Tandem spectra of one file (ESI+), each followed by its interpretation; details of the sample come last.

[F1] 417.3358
#1 67.054=28 C5H7+
#2 69.070=16 C5H9+
#3 79.054=17 C6H7+
#4 81.070=34 C6H9+
#5 83.086=15 C6H11+
#6 91.054=15 C7H7+
#7 93.070=22 C7H9+
#8 95.085=38 C7H11+
#9 105.070=26 C8H9+
#10 107.085=34 C8H11+
#11 109.101=29 C8H13+
#12 119.085=48 C9H11+
#13 121.101=17 C9H13+
#14 131.085=16 C10H11+
#15 133.101=16 C10H13+
#16 145.101=45 C11H13+
#17 147.117=21 C11H15+
#18 157.101=18 C12H13+
#19 159.117=42 C12H15+
#20 161.132=18 C12H17+
#21 173.132=17 C13H17+
#22 185.132=14 C14H17+
#23 199.148=12 C15H19+
#24 253.195=12
#25 255.210=12 C19H27+
#26 381.315=74 C27H41O+ (2 H2O lost)
#27 399.325=100 C27H43O2+ (H2O lost)
#28 417.337=74 C27H45O3+ (precursor)
Which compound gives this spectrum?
Ion formula C27H45O3+; adduct and structure open. Observed at 394 s.

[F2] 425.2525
#1 55.018=9 C3H3O+
#2 55.054=33 C4H7+
#3 67.054=22 C5H7+
#4 69.070=51 C5H9+
#5 79.054=29 C6H7+
#6 81.070=65 C6H9+
#7 83.085=19 C6H11+
#8 87.008=11 C3H3O3+
#9 93.070=9 C7H9+
#10 95.085=57 C7H11+
#11 97.101=31 C7H13+
#12 99.080=5 C6H11O+
#13 105.070=10 C8H9+
#14 107.086=11 C8H11+
#15 109.101=6 C8H13+
#16 123.080=70 C8H11O+
#17 125.096=28 C8H13O+
#18 133.064=6 C9H9O+
#19 141.091=14 C8H13O2+
#20 151.075=66 C9H11O2+
#21 169.086=4 C9H13O3+
#22 187.096=7 C9H15O4+
#23 189.112=21 C9H17O4+
#24 221.154=4 C14H21O2+
#25 239.164=8 C14H23O3+
#26 255.159=15 C14H23O4+
#27 257.174=19 C14H25O4+
#28 425.252=100 C23H37O7+ (precursor)
Annotation?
Ion formula probably C23H37O7+. Observed at 397 s.

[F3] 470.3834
#1 69.070=9 C5H9+
#2 81.070=19 C6H9+
#3 91.054=8 C7H7+
#4 93.070=12 C7H9+
#5 95.085=14 C7H11+
#6 105.070=18 C8H9+
#7 107.085=19 C8H11+
#8 109.101=28 C8H13+
#9 119.085=12 C9H11+
#10 121.101=11 C9H13+
#11 131.086=10 C10H11+
#12 133.101=14 C10H13+
#13 135.117=9 C10H15+
#14 145.101=26 C11H13+
#15 147.116=13 C11H15+
#16 157.101=7 C12H13+
#17 159.117=22 C12H15+
#18 161.132=10 C12H17+
#19 171.117=9 C13H15+
#20 173.132=10 C13H17+
#21 199.148=13 C15H19+
#22 213.164=13 C16H21+
#23 253.195=11 C19H25+
#24 255.211=10 C19H27+
#25 363.304=10
#26 381.315=100 C27H41O+ (H11NO4 lost)
#27 399.325=91 C27H43O2+ (H9NO3 lost)
#28 417.335=79 C27H45O3+ (2 H2O + NH3 lost)
Which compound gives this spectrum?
Ion formula C27H52NO5+; adduct and structure open. Likely class: Steroids and steroid derivatives. Observed at 399 s.

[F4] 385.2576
#1 55.018=17 C3H3O+
#2 55.054=66 C4H7+
#3 57.034=8 C3H5O+
#4 67.054=22 C5H7+
#5 69.070=73 C5H9+
#6 79.054=24 C6H7+
#7 81.070=35 C6H9+
#8 83.049=9 C5H7O+
#9 83.086=38 C6H11+
#10 85.028=87 C4H5O2+
#11 85.065=8 C5H9O+
#12 93.070=34 C7H9+
#13 95.086=24 C7H11+
#14 97.101=74 C7H13+
#15 105.070=9 C8H9+
#16 107.085=20 C8H11+
#17 109.101=15 C8H13+
#18 113.060=15 C6H9O2+
#19 121.101=22 C9H13+
#20 125.096=54 C8H13O+
#21 139.112=46 C9H15O+
#22 173.133=9 C13H17+
#23 189.112=63 C9H17O4+
#24 197.153=72 C12H21O2+
#25 211.132=13 C12H19O3+
#26 229.143=100 C12H21O4+
#27 367.246=12 C21H35O5+ (H2O lost)
#28 385.257=43 C21H37O6+ (precursor)
What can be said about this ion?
Ion formula C21H37O6+; adduct and structure open. Observed at 399 s.

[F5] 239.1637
#1 55.054=18 C4H7+
#2 57.034=5 C3H5O+
#3 67.054=14 C5H7+
#4 69.070=19 C5H9+
#5 79.054=13 C6H7+
#6 81.070=19 C6H9+
#7 83.085=6 C6H11+
#8 85.065=3 C5H9O+
#9 91.067=4
#10 93.070=15 C7H9+
#11 95.049=7 C6H7O+
#12 95.085=13 C7H11+
#13 97.065=9 C6H9O+
#14 97.101=6 C7H13+
#15 105.070=6 C8H9+
#16 107.085=16 C8H11+
#17 109.065=35 C7H9O+
#18 109.101=4 C8H13+
#19 111.080=9 C7H11O+
#20 119.086=7 C9H11+
#21 121.101=4 C9H13+
#22 123.080=10 C8H11O+
#23 133.101=4 C10H13+
#24 161.132=4
#25 171.101=5
#26 185.133=3
#27 221.153=26 C14H21O2+ (H2O lost)
#28 239.164=100 C14H23O3+ (precursor)
Best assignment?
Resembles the [M+H-H2O]+ spectrum of FA 18:3;O2 (m/z 293.2111); the precursor differs by -C4H6. That gives C14H23O3+. The link is tentative. Observed at 403 s.

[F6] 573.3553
#1 81.070=9 C6H9+
#2 93.070=7 C7H9+
#3 95.086=14 C7H11+
#4 105.070=10 C8H9+
#5 107.085=14 C8H11+
#6 109.101=8 C8H13+
#7 119.085=8 C9H11+
#8 121.101=6 C9H13+
#9 126.022=39 C2H8NO3S+
#10 131.085=6 C10H11+
#11 133.101=10 C10H13+
#12 135.117=10 C10H15+
#13 145.101=10 C11H13+
#14 147.117=12 C11H15+
#15 159.117=13 C12H15+
#16 161.132=7 C12H17+
#17 171.117=9 C13H15+
#18 173.132=9 C13H17+
#19 175.148=6 C13H19+
#20 185.132=10 C14H17+
#21 187.148=6 C14H19+
#22 201.163=9 C15H21+
#23 213.163=7 C16H21+
#24 236.057=11
#25 321.257=21 C16H37N2O2S+
#26 502.298=100 C29H44NO4S+ (H9NO3 lost)
#27 520.309=60 C29H46NO5S+ (2 H2O + NH3 lost)
#28 538.319=8 C29H48NO6S+ (H2O + NH3 lost)
What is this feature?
C29H53N2O7S+; most likely C29H49NO7S as [M+NH4]+. No structure assigned. Observed at 404 s.

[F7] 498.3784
#1 81.070=21 C6H9+
#2 86.096=18
#3 93.070=12 C7H9+
#4 95.085=22 C7H11+
#5 104.107=26
#6 105.070=20 C8H9+
#7 107.085=24 C8H11+
#8 109.101=21 C8H13+
#9 119.086=16 C9H11+
#10 121.101=13 C9H13+
#11 126.022=38
#12 131.085=13 C10H11+
#13 133.101=15 C10H13+
#14 143.085=14 C11H11+
#15 145.101=23 C11H13+
#16 159.117=23 C12H15+
#17 161.132=16 C12H17+
#18 171.117=16 C13H15+
#19 184.073=24 C9H12O4+•
#20 199.149=11 C15H19+
#21 213.163=18 C16H21+
#22 255.210=13 C19H27+
#23 381.313=14
#24 399.325=19 C27H43O2+ (CH9NO4 lost)
#25 400.328=14
#26 427.321=100 C28H43O3+ (H9NO3 lost)
#27 445.330=72 C28H45O4+ (2 H2O + NH3 lost)
#28 480.276=21
What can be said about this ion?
Ion formula C28H52NO6+; adduct and structure open. Likely class: Steroids and steroid derivatives. Observed at 406 s.

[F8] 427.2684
#1 55.018=4 C3H3O+
#2 55.054=34 C4H7+
#3 67.054=18 C5H7+
#4 69.070=76 C5H9+
#5 79.054=21 C6H7+
#6 81.070=13 C6H9+
#7 83.085=21 C6H11+
#8 93.070=14 C7H9+
#9 95.085=6 C7H11+
#10 97.065=15 C6H9O+
#11 97.101=38 C7H13+
#12 107.085=19 C8H11+
#13 109.101=5 C8H13+
#14 125.059=5 C7H9O2+
#15 125.096=33 C8H13O+
#16 135.117=16 C10H15+
#17 143.070=20 C7H11O3+
#18 153.091=5 C9H13O2+
#19 153.128=10 C10H17O+
#20 161.081=6 C7H13O4+
#21 171.102=5 C9H15O3+
#22 189.112=42 C9H17O4+
#23 217.143=20 C11H21O4+
#24 229.143=8 C12H21O4+
#25 239.164=9 C14H23O3+
#26 257.174=14 C14H25O4+
#27 285.206=17 C16H29O4+
#28 427.268=100 C23H39O7+ (precursor)
Which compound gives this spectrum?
Ion formula probably C23H39O7+. Observed at 407 s.

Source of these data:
Species: Mus musculus
Acquired on: Q Exactive
Preparation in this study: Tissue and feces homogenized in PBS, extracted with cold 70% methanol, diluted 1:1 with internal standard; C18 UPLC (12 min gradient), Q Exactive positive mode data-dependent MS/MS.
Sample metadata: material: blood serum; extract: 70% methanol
Title: BAAT knockout mouse metabolome
MassIVE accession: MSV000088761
